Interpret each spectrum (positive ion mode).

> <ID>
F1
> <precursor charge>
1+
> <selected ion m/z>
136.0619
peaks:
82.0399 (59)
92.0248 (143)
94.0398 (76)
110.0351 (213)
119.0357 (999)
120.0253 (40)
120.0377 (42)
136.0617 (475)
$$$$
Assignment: Ion formula C5H6N5+; adduct and structure open. Likely class: Imidazopyrimidines. RT 0.3 min.
Assigned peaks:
- 136.0617 = C5H6N5+ precursor
- 119.0357 = C5H3N4+
- 94.0398 = C4H4N3+
- 92.0248 = C4H2N3+
- 82.0399 = C3H4N3+

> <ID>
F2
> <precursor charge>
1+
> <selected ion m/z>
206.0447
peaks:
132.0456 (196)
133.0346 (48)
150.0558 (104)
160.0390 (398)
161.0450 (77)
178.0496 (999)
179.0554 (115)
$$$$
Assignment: Putatively xanthurenic acid (C10H7NO4, [M+H]+): O=C(O)c1cc(O)c2cccc(O)c2n1. RT 1.0 min.
Assigned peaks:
- 178.0496 = C9H8NO3+
- 160.0390 = C9H6NO2+

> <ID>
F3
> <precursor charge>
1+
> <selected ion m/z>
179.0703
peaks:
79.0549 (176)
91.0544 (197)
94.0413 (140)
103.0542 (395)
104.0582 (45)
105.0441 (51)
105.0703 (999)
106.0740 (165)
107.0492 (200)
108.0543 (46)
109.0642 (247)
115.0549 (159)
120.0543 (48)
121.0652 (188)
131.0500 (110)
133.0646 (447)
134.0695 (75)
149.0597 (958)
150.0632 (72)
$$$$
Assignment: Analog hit: 6-Methylcoumarin | Cc1ccc2oc(=O)ccc2c1 | [M+H]+ | delta +18.0106 | +H2O. That gives C10H11O3+. The formula is firmer than the structure. RT 2.6 min.
Assigned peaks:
- 149.0597 = C9H9O2+
- 133.0646 = C9H9O+
- 131.0500 = C9H7O+
- 121.0652 = C8H9O+
- 115.0549 = C9H7+
- 109.0642 = C7H9O+
- 107.0492 = C7H7O+
- 105.0703 = C8H9+
- 103.0542 = C8H7+
- 91.0544 = C7H7+
- 79.0549 = C6H7+

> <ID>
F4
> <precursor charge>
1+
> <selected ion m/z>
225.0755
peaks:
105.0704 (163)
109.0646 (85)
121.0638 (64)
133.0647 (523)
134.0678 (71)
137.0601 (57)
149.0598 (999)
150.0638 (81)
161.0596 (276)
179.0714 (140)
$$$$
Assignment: C11H13O5+; most likely C11H12O5 as [M+H]+. No structure assigned. RT 2.6 min.
Assigned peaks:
- 179.0714 = C10H11O3+
- 161.0596 = C10H9O2+
- 149.0598 = C9H9O2+
- 137.0601 = C8H9O2+
- 133.0647 = C9H9O+
- 109.0646 = C7H9O+
- 105.0704 = C8H9+

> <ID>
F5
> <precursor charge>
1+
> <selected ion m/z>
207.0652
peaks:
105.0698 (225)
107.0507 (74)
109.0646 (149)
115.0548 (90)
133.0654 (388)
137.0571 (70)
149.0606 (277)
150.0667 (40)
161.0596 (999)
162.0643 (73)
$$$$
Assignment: C11H11O4+; most likely C11H10O4 as [M+H]+. No structure assigned. RT 2.6 min.
Assigned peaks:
- 161.0596 = C10H9O2+
- 149.0606 = C9H9O2+
- 133.0654 = C9H9O+
- 115.0548 = C9H7+
- 109.0646 = C7H9O+
- 105.0698 = C8H9+

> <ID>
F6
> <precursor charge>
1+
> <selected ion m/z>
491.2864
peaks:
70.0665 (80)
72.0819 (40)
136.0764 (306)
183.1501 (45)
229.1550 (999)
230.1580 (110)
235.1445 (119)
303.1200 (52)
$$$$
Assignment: C25H39N4O6+; most likely C25H38N4O6 as [M+H]+. No structure assigned. RT 3.6 min.
Assigned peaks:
- 235.1445 = C13H19N2O2+
- 229.1550 = C11H21N2O3+
- 183.1501 = C10H19N2O+
- 136.0764 = C8H10NO+
- 72.0819 = C4H10N+
Ranked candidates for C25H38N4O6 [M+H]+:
- tyrosyl-l-valyl-l-prolyl-l-leucine, CC(C)CC(NC(=O)C1CCCN1C(=O)C(NC(=O)C(N)Cc1ccc(O)cc1)C(C)C)C(=O)O: 0.46
- CCC(C)C(NC(=O)C1CCCN1C(=O)C(NC(=O)C(N)Cc1ccc(O)cc1)C(C)C)C(=O)O (in silico): 0.09
- other: 0.45

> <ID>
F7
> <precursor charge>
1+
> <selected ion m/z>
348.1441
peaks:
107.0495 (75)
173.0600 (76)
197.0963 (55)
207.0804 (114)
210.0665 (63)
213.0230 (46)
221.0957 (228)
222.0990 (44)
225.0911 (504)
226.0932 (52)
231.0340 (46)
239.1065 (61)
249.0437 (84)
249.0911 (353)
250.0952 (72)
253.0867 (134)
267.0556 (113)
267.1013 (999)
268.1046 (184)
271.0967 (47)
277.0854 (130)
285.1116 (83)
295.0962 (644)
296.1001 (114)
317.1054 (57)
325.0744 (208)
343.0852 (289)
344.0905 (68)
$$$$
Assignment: C18H22NO6+; most likely C18H18O6 as [M+NH4]+. No structure assigned. RT 3.7 min.
Assigned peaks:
- 295.0962 = C18H15O4+
- 285.1116 = C17H17O4+
- 277.0854 = C18H13O3+
- 271.0967 = C16H15O4+
- 267.1013 = C17H15O3+
- 253.0867 = C16H13O3+
- 249.0911 = C17H13O2+
- 239.1065 = C16H15O2+
- 225.0911 = C15H13O2+
- 221.0957 = C16H13O+
- 207.0804 = C15H11O+
- 197.0963 = C14H13O+
- 173.0600 = C11H9O2+
- 107.0495 = C7H7O+

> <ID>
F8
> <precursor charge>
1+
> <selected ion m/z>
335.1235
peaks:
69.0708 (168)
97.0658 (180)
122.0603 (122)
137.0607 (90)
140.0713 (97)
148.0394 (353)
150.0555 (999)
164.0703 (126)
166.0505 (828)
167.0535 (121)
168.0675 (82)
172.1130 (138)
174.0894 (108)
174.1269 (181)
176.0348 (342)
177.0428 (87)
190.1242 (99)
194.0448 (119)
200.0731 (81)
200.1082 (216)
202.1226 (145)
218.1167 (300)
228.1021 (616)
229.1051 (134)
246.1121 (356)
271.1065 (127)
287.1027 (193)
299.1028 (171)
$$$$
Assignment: Ion formula C16H19N2O6+; adduct and structure open. RT 3.8 min.
Assigned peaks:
- 299.1028 = C16H15N2O4+
- 287.1027 = C15H15N2O4+
- 271.1065 = C12H17NO6+•
- 246.1121 = C14H16NO3+
- 228.1021 = C14H14NO2+
- 202.1226 = C13H16NO+
- 200.1082 = C13H14NO+
- 194.0448 = C9H8NO4+
- 176.0348 = C9H6NO3+
- 172.1130 = C12H14N+
- 166.0505 = C8H8NO3+
- 164.0703 = C9H10NO2+
- 150.0555 = C8H8NO2+
- 148.0394 = C8H6NO2+
- 140.0713 = C7H10NO2+
- 137.0607 = C8H9O2+
- 122.0603 = C7H8NO+
- 97.0658 = C6H9O+
- 69.0708 = C5H9+

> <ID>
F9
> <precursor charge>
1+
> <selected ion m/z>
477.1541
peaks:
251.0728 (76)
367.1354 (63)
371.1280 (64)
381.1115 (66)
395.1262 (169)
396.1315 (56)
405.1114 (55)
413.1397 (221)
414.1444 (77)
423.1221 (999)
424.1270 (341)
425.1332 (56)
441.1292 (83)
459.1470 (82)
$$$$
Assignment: The ion is best explained as C18H19F2N10O4+. RT 3.9 min.
Assigned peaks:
- 459.1470 = C18H17F2N10O3+
- 413.1397 = C17H15F2N10O+
- 381.1115 = C15H15F2N6O4+

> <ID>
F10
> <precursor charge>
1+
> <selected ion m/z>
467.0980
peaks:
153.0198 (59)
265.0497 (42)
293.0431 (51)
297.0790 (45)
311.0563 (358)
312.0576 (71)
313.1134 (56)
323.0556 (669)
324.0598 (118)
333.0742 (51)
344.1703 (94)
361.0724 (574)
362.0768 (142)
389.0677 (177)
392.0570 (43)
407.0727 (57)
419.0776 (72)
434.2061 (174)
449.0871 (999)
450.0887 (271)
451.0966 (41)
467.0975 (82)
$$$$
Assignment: C24H19O10+; most likely C24H18O10 as [M+H]+. No structure assigned. RT 3.9 min.
Assigned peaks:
- 467.0975 = C24H19O10+ precursor
- 449.0871 = C24H17O9+
- 419.0776 = C23H15O8+
- 389.0677 = C22H13O7+
- 361.0724 = C21H13O6+
- 323.0556 = C18H11O6+
- 311.0563 = C17H11O6+
- 265.0497 = C16H9O4+

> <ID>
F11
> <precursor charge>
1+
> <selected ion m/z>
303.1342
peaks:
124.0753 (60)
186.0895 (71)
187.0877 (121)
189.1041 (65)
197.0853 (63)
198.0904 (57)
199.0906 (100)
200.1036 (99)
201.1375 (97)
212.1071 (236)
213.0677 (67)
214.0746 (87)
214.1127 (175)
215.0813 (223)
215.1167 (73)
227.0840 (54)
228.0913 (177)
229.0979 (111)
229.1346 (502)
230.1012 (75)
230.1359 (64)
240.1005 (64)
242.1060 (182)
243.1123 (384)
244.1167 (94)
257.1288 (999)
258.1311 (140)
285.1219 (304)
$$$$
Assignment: C16H19N2O4+; most likely C16H18N2O4 as [M+H]+. No structure assigned. RT 3.9 min.
Assigned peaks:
- 257.1288 = C15H17N2O2+
- 243.1123 = C14H15N2O2+
- 242.1060 = C14H14N2O2+•
- 229.1346 = C14H17N2O+
- 229.0979 = C13H13N2O2+
- 215.0813 = C12H11N2O2+
- 212.1071 = C14H14NO+
- 187.0877 = C11H11N2O+
- 124.0753 = C7H10NO+
Ranked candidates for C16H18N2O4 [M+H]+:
- C=CC1=C(C)C(=O)NC1=CC1=C(C)C(CCC(=O)O)C(=O)N1: 0.14
- C=CC1=C(C)C(=CC2=C(C)C(CCC(=O)O)C(=O)N2)NC1=O: 0.13
- other: 0.73

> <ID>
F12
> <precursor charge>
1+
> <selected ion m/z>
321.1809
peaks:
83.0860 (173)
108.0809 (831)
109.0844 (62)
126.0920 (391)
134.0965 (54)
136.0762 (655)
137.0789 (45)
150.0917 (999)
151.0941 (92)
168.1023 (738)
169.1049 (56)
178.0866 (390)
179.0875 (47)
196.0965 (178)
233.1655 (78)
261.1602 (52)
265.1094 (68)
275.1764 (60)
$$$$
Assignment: C17H25N2O4+; most likely C17H24N2O4 as [M+H]+. No structure assigned. RT 4.0 min.
Assigned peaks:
- 275.1764 = C16H23N2O2+
- 261.1602 = C15H21N2O2+
- 233.1655 = C14H21N2O+
- 196.0965 = C10H14NO3+
- 178.0866 = C10H12NO2+
- 168.1023 = C9H14NO2+
- 150.0917 = C9H12NO+
- 136.0762 = C8H10NO+
- 134.0965 = C9H12N+
- 126.0920 = C7H12NO+
- 108.0809 = C7H10N+
- 83.0860 = C6H11+

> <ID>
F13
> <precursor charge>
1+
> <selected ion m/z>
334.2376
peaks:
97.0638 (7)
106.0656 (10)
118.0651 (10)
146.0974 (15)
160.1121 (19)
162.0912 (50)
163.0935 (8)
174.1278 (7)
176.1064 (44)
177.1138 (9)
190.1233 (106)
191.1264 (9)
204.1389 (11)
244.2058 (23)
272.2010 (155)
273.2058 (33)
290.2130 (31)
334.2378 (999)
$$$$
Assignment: C20H32NO3+; most likely C20H31NO3 as [M+H]+. No structure assigned. RT 4.2 min.
Assigned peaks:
- 334.2378 = C20H32NO3+ precursor
- 290.2130 = C18H28NO2+
- 272.2010 = C18H26NO+
- 244.2058 = C17H26N+
- 204.1389 = C13H18NO+
- 190.1233 = C12H16NO+
- 176.1064 = C11H14NO+
- 174.1278 = C12H16N+
- 162.0912 = C10H12NO+
- 160.1121 = C11H14N+
- 146.0974 = C10H12N+
- 118.0651 = C8H8N+
- 106.0656 = C7H8N+

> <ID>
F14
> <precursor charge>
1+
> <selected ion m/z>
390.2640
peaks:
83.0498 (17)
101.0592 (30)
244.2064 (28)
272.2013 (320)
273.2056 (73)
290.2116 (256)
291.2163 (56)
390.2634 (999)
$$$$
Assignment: C23H36NO4+; most likely C23H35NO4 as [M+H]+. No structure assigned. RT 4.4 min.
Assigned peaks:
- 390.2634 = C23H36NO4+ precursor
- 290.2116 = C18H28NO2+
- 272.2013 = C18H26NO+
- 244.2064 = C17H26N+
- 101.0592 = C5H9O2+
- 83.0498 = C5H7O+

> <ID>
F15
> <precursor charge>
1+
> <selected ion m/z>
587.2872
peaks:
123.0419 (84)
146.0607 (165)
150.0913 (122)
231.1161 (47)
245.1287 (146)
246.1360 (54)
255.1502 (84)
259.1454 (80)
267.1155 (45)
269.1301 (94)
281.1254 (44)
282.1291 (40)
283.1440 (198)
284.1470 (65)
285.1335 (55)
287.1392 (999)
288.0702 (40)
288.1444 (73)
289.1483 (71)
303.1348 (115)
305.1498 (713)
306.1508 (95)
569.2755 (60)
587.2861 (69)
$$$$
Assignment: C33H39N4O6+; most likely C33H38N4O6 as [M+H]+. No structure assigned. RT 4.9 min.
Assigned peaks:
- 587.2861 = C33H39N4O6+ precursor
- 569.2755 = C33H37N4O5+
- 305.1498 = C16H21N2O4+
- 303.1348 = C16H19N2O4+
- 287.1392 = C16H19N2O3+
- 285.1335 = C14H21O6+
- 283.1440 = C17H19N2O2+
- 282.1291 = C21H16N+
- 281.1254 = C12H17N4O4+
- 259.1454 = C15H19N2O2+
- 255.1502 = C16H19N2O+
- 245.1287 = C14H17N2O2+
- 231.1161 = C18H15+
- 150.0913 = C9H12NO+
- 146.0607 = C9H8NO+
Ranked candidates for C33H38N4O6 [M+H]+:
- CC=C1C(=Cc2[nH]c(C=c3[nH]c(=CC4=NC(=O)C(CC)=C4C)c(C)c3CCC(=O)O)c(CCC(=O)O)c2C)N=C(O)C1C: 0.11
- other: 0.89

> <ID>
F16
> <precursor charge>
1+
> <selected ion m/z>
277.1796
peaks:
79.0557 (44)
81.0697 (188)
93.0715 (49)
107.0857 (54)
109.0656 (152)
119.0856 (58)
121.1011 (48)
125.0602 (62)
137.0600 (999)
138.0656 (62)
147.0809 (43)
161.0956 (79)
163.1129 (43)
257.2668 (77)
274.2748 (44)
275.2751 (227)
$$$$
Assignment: Ion formula C17H25O3+; adduct and structure open. RT 5.1 min.
Assigned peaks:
- 163.1129 = C11H15O+
- 161.0956 = C11H13O+
- 147.0809 = C10H11O+
- 137.0600 = C8H9O2+
- 125.0602 = C7H9O2+
- 121.1011 = C9H13+
- 119.0856 = C9H11+
- 109.0656 = C7H9O+
- 107.0857 = C8H11+
- 81.0697 = C6H9+

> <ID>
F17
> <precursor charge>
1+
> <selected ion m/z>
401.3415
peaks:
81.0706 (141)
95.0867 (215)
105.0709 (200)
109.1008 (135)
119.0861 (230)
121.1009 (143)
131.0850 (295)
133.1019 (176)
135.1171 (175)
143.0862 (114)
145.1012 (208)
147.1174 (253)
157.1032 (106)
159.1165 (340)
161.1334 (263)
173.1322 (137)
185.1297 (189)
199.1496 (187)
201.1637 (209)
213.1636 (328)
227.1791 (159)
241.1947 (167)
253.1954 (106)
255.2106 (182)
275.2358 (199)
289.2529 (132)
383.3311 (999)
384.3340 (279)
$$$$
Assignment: Ion formula C27H45O2+; adduct and structure open. RT 5.3 min.
Assigned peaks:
- 383.3311 = C27H43O+
- 289.2529 = C20H33O+
- 255.2106 = C19H27+
- 241.1947 = C18H25+
- 227.1791 = C17H23+
- 213.1636 = C16H21+
- 201.1637 = C15H21+
- 173.1322 = C13H17+
- 161.1334 = C12H17+
- 159.1165 = C12H15+
- 147.1174 = C11H15+
- 145.1012 = C11H13+
- 143.0862 = C11H11+
- 135.1171 = C10H15+
- 133.1019 = C10H13+
- 131.0850 = C10H11+
- 121.1009 = C9H13+
- 119.0861 = C9H11+
- 109.1008 = C8H13+
- 105.0709 = C8H9+
- 81.0706 = C6H9+
Ranked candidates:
- 5beta-cholestane-3alpha,7alpha,12alpha,26-tetrol, CC(CO)CCCC(C)C1CCC2C3C(O)CC4CC(O)CCC4(C)C3CC(O)C12C as [M+H-2H2O]+: 0.49
- CC(CO)CCCC(C)C1CC(O)C2=C3CCC4CC(O)CCC4(C)C3CCC21C as [M+H-H2O]+: 0.04
- other: 0.47

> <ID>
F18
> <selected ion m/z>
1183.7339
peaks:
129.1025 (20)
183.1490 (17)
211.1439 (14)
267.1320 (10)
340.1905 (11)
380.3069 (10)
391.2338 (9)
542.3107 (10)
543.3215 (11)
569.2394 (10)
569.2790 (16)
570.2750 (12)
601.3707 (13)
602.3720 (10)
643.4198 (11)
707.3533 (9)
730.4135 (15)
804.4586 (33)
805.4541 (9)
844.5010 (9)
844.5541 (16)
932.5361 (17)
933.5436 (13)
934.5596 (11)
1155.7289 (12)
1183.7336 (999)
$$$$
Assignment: No confident match or formula. RT 6.0 min.

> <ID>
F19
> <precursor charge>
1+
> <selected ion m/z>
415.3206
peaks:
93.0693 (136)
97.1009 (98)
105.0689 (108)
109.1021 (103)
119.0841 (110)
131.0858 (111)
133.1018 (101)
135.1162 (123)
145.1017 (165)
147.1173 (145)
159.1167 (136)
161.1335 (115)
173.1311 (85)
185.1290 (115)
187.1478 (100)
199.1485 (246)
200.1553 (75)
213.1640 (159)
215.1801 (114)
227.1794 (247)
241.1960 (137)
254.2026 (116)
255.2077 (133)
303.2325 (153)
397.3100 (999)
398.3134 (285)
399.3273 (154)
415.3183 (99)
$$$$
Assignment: Ion formula C27H43O3+; adduct and structure open. RT 6.3 min.
Assigned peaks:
- 415.3183 = C27H43O3+ precursor
- 397.3100 = C27H41O2+
- 303.2325 = C20H31O2+
- 254.2026 = C19H26+•
- 241.1960 = C18H25+
- 227.1794 = C17H23+
- 215.1801 = C16H23+
- 213.1640 = C16H21+
- 199.1485 = C15H19+
- 187.1478 = C14H19+
- 161.1335 = C12H17+
- 159.1167 = C12H15+
- 147.1173 = C11H15+
- 145.1017 = C11H13+
- 135.1162 = C10H15+
- 133.1018 = C10H13+
- 131.0858 = C10H11+
- 109.1021 = C8H13+
- 97.1009 = C7H13+
- 93.0693 = C7H9+

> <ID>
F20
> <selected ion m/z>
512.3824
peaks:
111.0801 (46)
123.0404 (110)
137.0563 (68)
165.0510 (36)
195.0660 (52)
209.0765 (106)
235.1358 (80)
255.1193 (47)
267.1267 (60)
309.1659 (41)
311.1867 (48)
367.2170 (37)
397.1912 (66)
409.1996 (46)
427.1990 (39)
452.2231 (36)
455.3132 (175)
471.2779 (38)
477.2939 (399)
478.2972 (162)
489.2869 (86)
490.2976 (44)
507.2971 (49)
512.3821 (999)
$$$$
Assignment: Unknown. RT 6.3 min.

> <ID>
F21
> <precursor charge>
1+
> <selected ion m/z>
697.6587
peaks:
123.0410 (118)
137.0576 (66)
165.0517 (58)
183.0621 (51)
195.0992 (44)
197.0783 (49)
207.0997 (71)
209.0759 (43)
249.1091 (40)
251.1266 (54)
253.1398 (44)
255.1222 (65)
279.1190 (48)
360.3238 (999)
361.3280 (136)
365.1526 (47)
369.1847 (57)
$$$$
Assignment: Ion formula C44H86N2NaO2+; adduct and structure open. This ion alone may not settle the call. RT 9.0 min.
Assigned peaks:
- 360.3238 = C22H43NNaO+
- 137.0576 = C6H10NaO2+

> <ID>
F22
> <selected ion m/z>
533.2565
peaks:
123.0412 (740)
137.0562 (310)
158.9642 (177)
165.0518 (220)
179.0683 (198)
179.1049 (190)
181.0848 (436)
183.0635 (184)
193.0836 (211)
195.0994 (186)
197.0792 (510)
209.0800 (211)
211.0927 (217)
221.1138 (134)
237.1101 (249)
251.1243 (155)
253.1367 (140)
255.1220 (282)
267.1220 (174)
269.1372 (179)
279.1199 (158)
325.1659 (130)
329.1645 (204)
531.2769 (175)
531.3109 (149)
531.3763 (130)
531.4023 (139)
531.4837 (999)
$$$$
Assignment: Unknown. RT 10.4 min.

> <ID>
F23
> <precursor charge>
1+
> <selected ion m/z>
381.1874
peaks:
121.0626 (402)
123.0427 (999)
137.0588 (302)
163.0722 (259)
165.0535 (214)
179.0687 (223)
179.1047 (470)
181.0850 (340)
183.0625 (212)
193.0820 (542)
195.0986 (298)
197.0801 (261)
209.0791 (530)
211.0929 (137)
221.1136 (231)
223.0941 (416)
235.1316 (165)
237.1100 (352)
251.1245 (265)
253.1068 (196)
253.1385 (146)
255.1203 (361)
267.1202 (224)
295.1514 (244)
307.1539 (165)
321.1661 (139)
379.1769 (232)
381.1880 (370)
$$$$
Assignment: C18H30NaO7+; most likely C18H30O7 as [M+Na]+. No structure assigned. RT 10.7 min.
Assigned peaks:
- 381.1880 = C18H30NaO7+ precursor
- 321.1661 = C16H26NaO5+
- 307.1539 = C17H23O5+
- 295.1514 = C14H24NaO5+
- 267.1202 = C12H20NaO5+
- 255.1203 = C11H20NaO5+
- 253.1068 = C13H17O5+
- 251.1245 = C12H20NaO4+
- 237.1100 = C11H18NaO4+
- 235.1316 = C12H20NaO3+
- 223.0941 = C10H16NaO4+
- 209.0791 = C9H14NaO4+
- 197.0801 = C10H13O4+
- 195.0986 = C9H16NaO3+
- 183.0625 = C7H12NaO4+
- 179.1047 = C9H16NaO2+
- 179.0687 = C8H12NaO3+
- 163.0722 = C8H12NaO2+
- 121.0626 = C6H10NaO+

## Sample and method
Organism or sample type: Ceratotherium simum simum
Acquired on: maXis
Study design: Untargeted metabolomics of fecal extracts from southern white rhinoceros sampled as numbered animals and wells.
Method: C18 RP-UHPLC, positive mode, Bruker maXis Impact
Extract: methanol
Material: feces
Study: SD Zoo - TheWilds - Maxis
